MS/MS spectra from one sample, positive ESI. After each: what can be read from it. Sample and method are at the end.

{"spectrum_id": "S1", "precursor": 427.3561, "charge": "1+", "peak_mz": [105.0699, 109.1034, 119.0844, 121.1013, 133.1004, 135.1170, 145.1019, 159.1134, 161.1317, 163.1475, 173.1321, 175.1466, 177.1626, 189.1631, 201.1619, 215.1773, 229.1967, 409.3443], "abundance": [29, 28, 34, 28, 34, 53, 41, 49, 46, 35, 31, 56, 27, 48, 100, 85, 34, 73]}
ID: Ion formula C29H47O2+; adduct and structure open. Confidence 1.00. Eluted at 10.6 min.
Peak formulas, by exact mass: 105.0699 = C8H9+ | 119.0844 = C9H11+ | 121.1013 = C9H13+ | 133.1004 = C10H13+ | 135.1170 = C10H15+ | 161.1317 = C12H17+ | 163.1475 = C12H19+ | 173.1321 = C13H17+ | 175.1466 = C13H19+ | 177.1626 = C13H21+ | 189.1631 = C14H21+ | 201.1619 = C15H21+ | 215.1773 = C16H23+ | 409.3443 = C29H45O+ (loss of H2O)

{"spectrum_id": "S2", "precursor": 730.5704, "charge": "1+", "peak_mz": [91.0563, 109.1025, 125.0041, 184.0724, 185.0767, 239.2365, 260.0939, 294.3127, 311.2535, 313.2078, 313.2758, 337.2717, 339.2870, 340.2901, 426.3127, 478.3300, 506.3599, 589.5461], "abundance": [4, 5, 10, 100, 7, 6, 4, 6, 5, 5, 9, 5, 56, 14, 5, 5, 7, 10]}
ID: Ion formula C41H81NO7P+; adduct and structure open. Class: Glycerophospholipids. Confidence 0.98. Eluted at 10.4 min.
Peak formulas, by exact mass: 239.2365 = C16H31O+ | 294.3127 = C20H40N+ | 337.2717 = C21H37O3+ | 339.2870 = C21H39O3+ | 426.3127 = C24H45NO3P+ | 478.3300 = C24H49NO6P+ | 506.3599 = C26H53NO6P+

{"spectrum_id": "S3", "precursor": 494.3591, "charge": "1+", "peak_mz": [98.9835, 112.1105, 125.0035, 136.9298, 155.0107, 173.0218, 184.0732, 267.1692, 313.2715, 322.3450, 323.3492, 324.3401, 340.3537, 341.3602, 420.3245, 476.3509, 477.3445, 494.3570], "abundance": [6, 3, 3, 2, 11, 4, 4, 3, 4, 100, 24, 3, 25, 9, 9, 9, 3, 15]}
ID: Level 3: C25H52NO6P | [M+H]+ | LPE O-20:1 or isomer. (ether lysophosphatidylethanolamine). Eluted at 10.3 min.
Peak formulas, by exact mass: 155.0107 = C3H8O5P+ | 322.3450 = C22H44N+ | 420.3245 = C22H47NO4P+ (loss of C3H6O2) | 476.3509 = C25H51NO5P+ (loss of H2O) | 494.3570 = precursor

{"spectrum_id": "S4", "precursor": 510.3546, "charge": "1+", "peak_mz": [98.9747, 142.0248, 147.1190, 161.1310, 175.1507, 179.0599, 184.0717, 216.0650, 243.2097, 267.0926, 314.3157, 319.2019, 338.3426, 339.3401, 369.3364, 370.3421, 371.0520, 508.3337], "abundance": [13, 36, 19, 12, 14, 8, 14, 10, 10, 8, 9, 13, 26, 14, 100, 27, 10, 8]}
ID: Ion formula probably C25H53NO7P+. Class: Glycerophospholipids. Confidence 0.80. Eluted at 10.1 min.
Peak formulas, by exact mass: 142.0248 = C2H9NO4P+ | 161.1310 = C12H17+ | 243.2097 = C18H27+ | 319.2019 = C16H32O4P+ | 338.3426 = C22H44NO+ | 369.3364 = C23H45O3+

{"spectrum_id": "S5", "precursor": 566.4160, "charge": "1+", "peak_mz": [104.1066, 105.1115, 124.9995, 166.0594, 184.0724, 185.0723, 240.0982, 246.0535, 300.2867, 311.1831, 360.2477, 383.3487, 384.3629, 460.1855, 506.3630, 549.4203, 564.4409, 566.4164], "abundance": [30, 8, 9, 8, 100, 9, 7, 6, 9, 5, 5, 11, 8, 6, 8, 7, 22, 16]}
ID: LPC 21:0, C29H60NO7P, [M+H]+; lysophosphatidylcholine by its class-specific fragments. The spectrum gives chain length, not branching or attachment site. Eluted at 10.5 min.
Peak formulas, by exact mass: 104.1066 = C5H14NO+ | 124.9995 = C2H6O4P+ | 240.0982 = C8H19NO5P+ | 383.3487 = C24H47O3+ | 384.3629 = C27H46N+ | 566.4164 = precursor

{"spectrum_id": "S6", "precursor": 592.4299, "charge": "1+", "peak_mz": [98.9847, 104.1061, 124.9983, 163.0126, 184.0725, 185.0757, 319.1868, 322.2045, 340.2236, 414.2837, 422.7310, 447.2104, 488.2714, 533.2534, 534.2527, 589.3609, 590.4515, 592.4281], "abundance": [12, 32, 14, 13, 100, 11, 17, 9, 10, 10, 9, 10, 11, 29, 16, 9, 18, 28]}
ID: Fragments are those of a lysophosphatidylcholine. Mass fits LPC 23:1, C31H62NO7P, as [M+H]+. The chain is known only by its carbons and double bonds. Eluted at 10.7 min.
Peak formulas, by exact mass: 98.9847 = H4O4P+ | 104.1061 = C5H14NO+ | 340.2236 = C15H35NO5P+ | 592.4281 = precursor

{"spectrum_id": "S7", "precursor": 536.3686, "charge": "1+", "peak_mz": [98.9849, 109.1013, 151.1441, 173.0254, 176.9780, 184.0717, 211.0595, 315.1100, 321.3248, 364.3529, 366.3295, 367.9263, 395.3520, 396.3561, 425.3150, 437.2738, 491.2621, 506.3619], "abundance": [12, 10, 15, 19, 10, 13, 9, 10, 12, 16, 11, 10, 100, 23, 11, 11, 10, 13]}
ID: Ion formula probably C27H55NO7P+. Class: Glycerophospholipids. Confidence 0.87. Eluted at 10.2 min.
Peak formulas, by exact mass: 98.9849 = H4O4P+ | 109.1013 = C8H13+ | 395.3520 = C25H47O3+ | 425.3150 = C25H46O3P+ | 506.3619 = C26H53NO6P+ (loss of CH2O)

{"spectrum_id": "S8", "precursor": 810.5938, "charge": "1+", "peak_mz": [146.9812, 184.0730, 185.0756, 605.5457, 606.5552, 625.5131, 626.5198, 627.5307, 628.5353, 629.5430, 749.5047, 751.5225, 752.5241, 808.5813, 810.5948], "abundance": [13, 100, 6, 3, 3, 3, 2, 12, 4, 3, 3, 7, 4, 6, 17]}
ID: Ion formula C44H86NNaO8P+; adduct and structure open. Class: Glycerophospholipids. Confidence 0.95. Eluted at 10.8 min.
Peak formulas, by exact mass: 146.9812 = C2H5NaO4P+ | 751.5225 = C41H77NaO8P+ (loss of C3H9N) | 810.5948 = precursor

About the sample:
Sample origin: Mus musculus
Instrument: maXis
Preparation in this study: Aqueous and organic extraction fractions; LC-MS on a Bruker maXis QTOF.
Extract: aqueous
Study: Mouse dataset
Keywords: Mouse
